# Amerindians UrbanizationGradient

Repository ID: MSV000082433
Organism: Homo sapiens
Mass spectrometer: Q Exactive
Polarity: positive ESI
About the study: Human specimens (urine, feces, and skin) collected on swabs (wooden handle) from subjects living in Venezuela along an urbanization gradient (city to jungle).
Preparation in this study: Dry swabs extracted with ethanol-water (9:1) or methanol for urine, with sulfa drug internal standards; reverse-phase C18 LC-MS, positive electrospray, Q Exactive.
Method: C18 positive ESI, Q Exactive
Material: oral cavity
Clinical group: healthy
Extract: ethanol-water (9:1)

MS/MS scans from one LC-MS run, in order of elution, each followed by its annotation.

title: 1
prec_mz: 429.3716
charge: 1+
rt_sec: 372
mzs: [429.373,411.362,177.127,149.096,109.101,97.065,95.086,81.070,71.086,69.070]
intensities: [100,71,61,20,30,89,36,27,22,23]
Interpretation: Ion C29H49O2+, likely [M+H]+ of C29H48O2; structure open. Likely class: Steroids and steroid derivatives.
Chance of each structure for C29H48O2 [M+H]+: 6alpha-hydroxystigmast-4-en-3-one, CCC(CCC(C)C1CCC2C3CC(O)C4=CC(=O)CCC4(C)C3CCC12C)C(C)C: 0.30 | CCC(CCC(C)C1CCC2C3C(O)C=C4CC(=O)CCC4(C)C3CCC12C)C(C)C (in silico): 0.03 | other: 0.67
Assigned peaks: 429.373 C29H49O2+ precursor | 411.362 C29H47O+ (H2O lost) | 177.127 C12H17O+ | 149.096 C10H13O+ | 109.101 C8H13+ | 97.065 C6H9O+ | 95.086 C7H11+ | 81.070 C6H9+ | 71.086 C5H11+ | 69.070 C5H9+

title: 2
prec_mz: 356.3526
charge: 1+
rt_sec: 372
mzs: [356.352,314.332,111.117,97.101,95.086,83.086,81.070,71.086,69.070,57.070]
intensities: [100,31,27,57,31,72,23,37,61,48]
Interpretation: Ion formula C22H46NO2+; adduct and structure open. Likely class: Fatty Acyls.
Assigned peaks: 356.352 C22H46NO2+ precursor | 111.117 C8H15+ | 97.101 C7H13+ | 95.086 C7H11+ | 83.086 C6H11+ | 81.070 C6H9+ | 71.086 C5H11+ | 69.070 C5H9+ | 57.070 C4H9+

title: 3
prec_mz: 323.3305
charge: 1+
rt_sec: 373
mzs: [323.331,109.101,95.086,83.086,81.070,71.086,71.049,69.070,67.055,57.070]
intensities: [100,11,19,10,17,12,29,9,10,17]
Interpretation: Ion formula C22H43O+; adduct and structure open.
Assigned peaks: 323.331 C22H43O+ precursor | 109.101 C8H13+ | 95.086 C7H11+ | 83.086 C6H11+ | 81.070 C6H9+ | 71.086 C5H11+ | 71.049 C4H7O+ | 69.070 C5H9+ | 67.055 C5H7+ | 57.070 C4H9+

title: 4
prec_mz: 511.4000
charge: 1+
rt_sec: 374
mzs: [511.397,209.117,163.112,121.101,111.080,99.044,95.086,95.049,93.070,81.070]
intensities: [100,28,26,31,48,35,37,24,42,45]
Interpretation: Ion formula probably C30H55O6+. This ion alone may not settle the call.
Assigned peaks: 511.397 C30H55O6+ precursor | 209.117 C12H17O3+ | 163.112 C11H15O+ | 111.080 C7H11O+ | 99.044 C5H7O2+ | 95.086 C7H11+ | 95.049 C6H7O+ | 93.070 C7H9+ | 81.070 C6H9+

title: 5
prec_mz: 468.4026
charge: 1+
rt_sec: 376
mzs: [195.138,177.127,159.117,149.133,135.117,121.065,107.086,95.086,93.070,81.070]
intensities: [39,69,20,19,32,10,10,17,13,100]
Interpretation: Ion C28H54NO4+, likely [M+NH4]+ of C28H50O4; structure open.
Assigned peaks: 195.138 C12H19O2+ | 177.127 C12H17O+ | 159.117 C12H15+ | 149.133 C11H17+ | 121.065 C8H9O+ | 107.086 C8H11+ | 95.086 C7H11+ | 93.070 C7H9+ | 81.070 C6H9+

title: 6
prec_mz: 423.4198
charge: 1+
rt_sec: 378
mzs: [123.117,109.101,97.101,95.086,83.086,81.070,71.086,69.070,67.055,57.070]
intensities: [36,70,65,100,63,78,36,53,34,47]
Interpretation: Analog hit: FA 22:1 | [M+H]+ | delta +84.0939 | +C6H12. Formula C28H54O2, [M+H]+. Suggests C6H12 more (longer chain).
Assigned peaks: 123.117 C9H15+ | 109.101 C8H13+ | 97.101 C7H13+ | 95.086 C7H11+ | 83.086 C6H11+ | 81.070 C6H9+ | 71.086 C5H11+ | 69.070 C5H9+ | 67.055 C5H7+ | 57.070 C4H9+

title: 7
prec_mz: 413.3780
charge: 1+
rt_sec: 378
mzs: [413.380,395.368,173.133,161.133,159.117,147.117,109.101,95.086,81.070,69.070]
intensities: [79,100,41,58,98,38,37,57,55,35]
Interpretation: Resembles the [M+H-H2O]+ spectrum of 7alpha-Hydroxycholesterol (CC(C)CCCC(C)C1CCC2C3C(O)C=C4CC(O)CCC4(C)C3CCC12C, m/z 385.3465); the precursor differs by +C2H4. That gives C29H49O+.
Assigned peaks: 413.380 C29H49O+ precursor | 395.368 C29H47+ (H2O lost) | 173.133 C13H17+ | 161.133 C12H17+ | 159.117 C12H15+ | 147.117 C11H15+ | 109.101 C8H13+ | 95.086 C7H11+ | 81.070 C6H9+ | 69.070 C5H9+

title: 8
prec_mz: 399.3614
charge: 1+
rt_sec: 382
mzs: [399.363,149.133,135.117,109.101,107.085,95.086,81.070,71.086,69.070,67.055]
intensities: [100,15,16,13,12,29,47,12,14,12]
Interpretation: Ion formula C28H47O+; adduct and structure open.
Assigned peaks: 399.363 C28H47O+ precursor | 149.133 C11H17+ | 109.101 C8H13+ | 107.085 C8H11+ | 95.086 C7H11+ | 81.070 C6H9+ | 71.086 C5H11+ | 69.070 C5H9+ | 67.055 C5H7+
